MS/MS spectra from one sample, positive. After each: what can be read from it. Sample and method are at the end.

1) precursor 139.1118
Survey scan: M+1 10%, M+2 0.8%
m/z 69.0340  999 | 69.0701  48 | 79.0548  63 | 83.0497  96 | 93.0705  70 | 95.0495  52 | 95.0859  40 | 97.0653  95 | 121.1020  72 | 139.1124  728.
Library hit: Isophorone; C9H14O; [M+H]+; CC1=CC(=O)CC(C)(C)C1. Retention 11.6 min. CE 35.
Fragment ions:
m/z 139.1124 precursor
m/z 121.1020 C9H13+ loss of H2O
m/z 97.0653 C6H9O+ loss of C3H6
m/z 95.0859 C7H11+ loss of C2H4O
m/z 95.0495 C6H7O+ loss of C3H8
m/z 93.0705 C7H9+ loss of C2H6O
m/z 83.0497 C5H7O+ loss of C4H8
m/z 79.0548 C6H7+ loss of C3H8O
m/z 69.0340 C4H5O+ loss of C5H10

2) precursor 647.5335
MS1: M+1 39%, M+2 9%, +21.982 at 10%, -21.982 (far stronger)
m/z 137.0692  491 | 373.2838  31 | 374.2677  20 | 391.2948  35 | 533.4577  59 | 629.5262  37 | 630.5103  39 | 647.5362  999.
Likely formula C37H72N2O5 ([M+Na]+, ion C37H72N2NaO5+). Likely class: Carboxylic acids and derivatives. Confidence 0.92. Retention 11.6 min. CE 35.
Fragment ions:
m/z 647.5362 precursor
m/z 630.5103 C37H69NNaO5+ loss of NH3
m/z 629.5262 C37H70N2NaO4+ loss of H2O
m/z 391.2948 C21H40N2NaO3+
m/z 374.2677 C21H37NNaO3+
m/z 373.2838 C21H38N2NaO2+
m/z 137.0692 C5H10N2NaO+
Possible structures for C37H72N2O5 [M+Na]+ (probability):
Ornithine-containing lipid, CC(C)CCCCCCCCCCCC(=O)OC(CCCCCCCCCCCC(C)C)CC(=O)NC(CCCN)C(=O)O (30%)
NAOrn 15:0/17:0, CCCCCCCCCCCCCCC(=O)OC(CCCCCCCC)CCCCCCCC(=O)NC(CCCN)C(=O)O (4%)
something else (66%)

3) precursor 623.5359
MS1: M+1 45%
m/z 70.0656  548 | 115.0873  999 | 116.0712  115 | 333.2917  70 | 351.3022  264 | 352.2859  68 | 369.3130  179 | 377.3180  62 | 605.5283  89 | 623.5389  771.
Likely formula C37H70N2O5 ([M+H]+, ion C37H71N2O5+). Likely class: Carboxylic acids and derivatives. Confidence 0.96. Retention 11.6 min. CE 35.
Fragment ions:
m/z 623.5389 precursor
m/z 605.5283 C37H69N2O4+ loss of H2O
m/z 377.3180 C23H41N2O2+
m/z 369.3130 C21H41N2O3+
m/z 352.2859 C21H38NO3+
m/z 351.3022 C21H39N2O2+
m/z 333.2917 C21H37N2O+
m/z 116.0712 C5H10NO2+
m/z 115.0873 C5H11N2O+
m/z 70.0656 C4H8N+
Possible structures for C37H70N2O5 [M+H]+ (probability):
CCCCCCC=CCCCCCCCC(=O)OC(CCCCCCCCCCCCC)CC(=O)NC(CCCN)C(=O)O (in silico) (12%)
CCCCCCC=CCCCCCCCC(=O)OC(CCCCCCCC)CCCCCCC(=O)NC(CCCN)C(=O)O (10%)
CCCCCCC=CCCCCCCCC(=O)OC(CCCCCCC)CCCCCCCC(=O)NC(CCCN)C(=O)O (in silico) (3%)
something else (75%)

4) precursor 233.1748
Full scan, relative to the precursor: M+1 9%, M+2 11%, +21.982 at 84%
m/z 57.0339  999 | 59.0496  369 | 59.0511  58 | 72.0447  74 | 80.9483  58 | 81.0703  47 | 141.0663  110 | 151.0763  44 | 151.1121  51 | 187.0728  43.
The ion is C12H25O4+. Confidence 0.92. Retention 11.6 min. CE 35.
Fragment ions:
m/z 151.1121 C10H15O+ loss of C2H10O3
m/z 81.0703 C6H9+
m/z 59.0496 C3H7O+
m/z 57.0339 C3H5O+

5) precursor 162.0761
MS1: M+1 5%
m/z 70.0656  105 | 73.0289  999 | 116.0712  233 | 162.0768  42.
The ion is C6H12NO4+. Confidence 0.99. Retention 11.6 min. CE 35.
Fragment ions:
m/z 162.0768 precursor
m/z 116.0712 C5H10NO2+ loss of CH2O2
m/z 73.0289 C3H5O2+ loss of C3H7NO2
m/z 70.0656 C4H8N+ loss of C2H4O4

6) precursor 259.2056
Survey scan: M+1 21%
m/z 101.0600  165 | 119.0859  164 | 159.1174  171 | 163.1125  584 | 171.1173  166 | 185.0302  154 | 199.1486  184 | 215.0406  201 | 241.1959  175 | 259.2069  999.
The ion is C18H27O+. Confidence 1.00. Retention 11.6 min. CE 35.
Fragment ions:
m/z 259.2069 precursor
m/z 241.1959 C18H25+ loss of H2O
m/z 199.1486 C15H19+ loss of C3H8O
m/z 171.1173 C13H15+ loss of C5H12O
m/z 163.1125 C11H15O+ loss of C7H12
m/z 159.1174 C12H15+
m/z 119.0859 C9H11+

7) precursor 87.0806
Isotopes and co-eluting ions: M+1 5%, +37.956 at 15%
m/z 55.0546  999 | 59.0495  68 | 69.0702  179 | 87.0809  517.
Likely formula C5H10O ([M+H]+, ion C5H11O+). Likely class: Organooxygen compounds. Confidence 1.00. Retention 11.6 min. CE 35.
Fragment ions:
m/z 87.0809 precursor
m/z 69.0702 C5H9+ loss of H2O
m/z 59.0495 C3H7O+ loss of C2H4
m/z 55.0546 C4H7+ loss of CH4O
Possible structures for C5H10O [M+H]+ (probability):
Pentanal, CCCCC=O (6%)
2-Pentanone, CCCC(C)=O (5%)
Isovaleraldehyde, CC(C)CC=O (5%)
something else (84%)

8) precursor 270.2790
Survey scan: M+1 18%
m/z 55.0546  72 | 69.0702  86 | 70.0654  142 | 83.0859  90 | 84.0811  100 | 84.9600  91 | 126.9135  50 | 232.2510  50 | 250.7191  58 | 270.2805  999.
The ion is C17H36NO+. Confidence 1.00. Retention 11.6 min. CE 35.
Fragment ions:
m/z 270.2805 precursor
m/z 84.0811 C5H10N+
m/z 83.0859 C6H11+
m/z 70.0654 C4H8N+
m/z 69.0702 C5H9+
m/z 55.0546 C4H7+

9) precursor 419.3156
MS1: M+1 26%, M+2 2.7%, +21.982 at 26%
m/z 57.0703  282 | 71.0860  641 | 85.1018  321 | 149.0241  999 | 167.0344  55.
C26H43O4+ fits the precursor and fragments; [M+H]+ of C26H42O4. Structure not assigned. Retention 11.6 min. CE 35.
Fragment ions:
m/z 167.0344 C8H7O4+
m/z 149.0241 C8H5O3+
m/z 85.1018 C6H13+
m/z 71.0860 C5H11+
m/z 57.0703 C4H9+

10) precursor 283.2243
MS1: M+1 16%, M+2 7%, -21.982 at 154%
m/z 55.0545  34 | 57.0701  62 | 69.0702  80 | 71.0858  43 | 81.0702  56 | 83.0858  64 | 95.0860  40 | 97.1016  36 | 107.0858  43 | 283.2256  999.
Likely formula C15H32O3 ([M+Na]+, ion C15H32NaO3+). Likely class: Organooxygen compounds. Another ion of the same compound would help confirm this. Confidence 0.90. Retention 11.6 min. CE 35.
Fragment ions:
m/z 283.2256 precursor
m/z 107.0858 C8H11+
m/z 97.1016 C7H13+
m/z 95.0860 C7H11+
m/z 83.0858 C6H11+
m/z 81.0702 C6H9+
m/z 71.0858 C5H11+
m/z 69.0702 C5H9+
m/z 57.0701 C4H9+
m/z 55.0545 C4H7+

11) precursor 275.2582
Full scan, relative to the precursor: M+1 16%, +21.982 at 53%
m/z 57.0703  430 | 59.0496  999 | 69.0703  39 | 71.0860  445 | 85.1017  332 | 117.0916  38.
Likely formula C16H34O3 ([M+H]+, ion C16H35O3+). Confidence 0.99. Retention 11.6 min. CE 35.
Fragment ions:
m/z 85.1017 C6H13+
m/z 71.0860 C5H11+
m/z 59.0496 C3H7O+
m/z 57.0703 C4H9+
Possible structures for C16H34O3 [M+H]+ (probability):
1-(1-decoxypropan-2-yloxy)propan-2-ol, CCCCCCCCCCOCC(C)OCC(C)O (11%)
CC(C)CCCC(C)CCOCC(C)OCC(C)O (in silico) (8%)
something else (81%)

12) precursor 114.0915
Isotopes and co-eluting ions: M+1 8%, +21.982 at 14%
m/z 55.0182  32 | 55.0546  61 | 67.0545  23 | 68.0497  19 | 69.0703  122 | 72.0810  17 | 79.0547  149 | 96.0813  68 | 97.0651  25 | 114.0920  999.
The ion is C6H12NO+. Confidence 1.00. Retention 11.7 min. CE 35.
Fragment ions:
m/z 114.0920 precursor
m/z 97.0651 C6H9O+ loss of NH3
m/z 96.0813 C6H10N+ loss of H2O
m/z 79.0547 C6H7+ loss of H2O + NH3
m/z 72.0810 C4H10N+ loss of C2H2O
m/z 69.0703 C5H9+ loss of CH3NO
m/z 68.0497 C4H6N+ loss of C2H6O
m/z 67.0545 C5H7+ loss of CH5NO
m/z 55.0546 C4H7+ loss of C2H5NO
m/z 55.0182 C3H3O+ loss of C3H9N

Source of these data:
Species: Vibrio cholerae
Mass spectrometer: Thermo Fusion Orbitrap
This injection: material: bacterial cells; strain: N16961 background; genotype: wild type; method: rp pos; sample source: Bacterial origin
Title: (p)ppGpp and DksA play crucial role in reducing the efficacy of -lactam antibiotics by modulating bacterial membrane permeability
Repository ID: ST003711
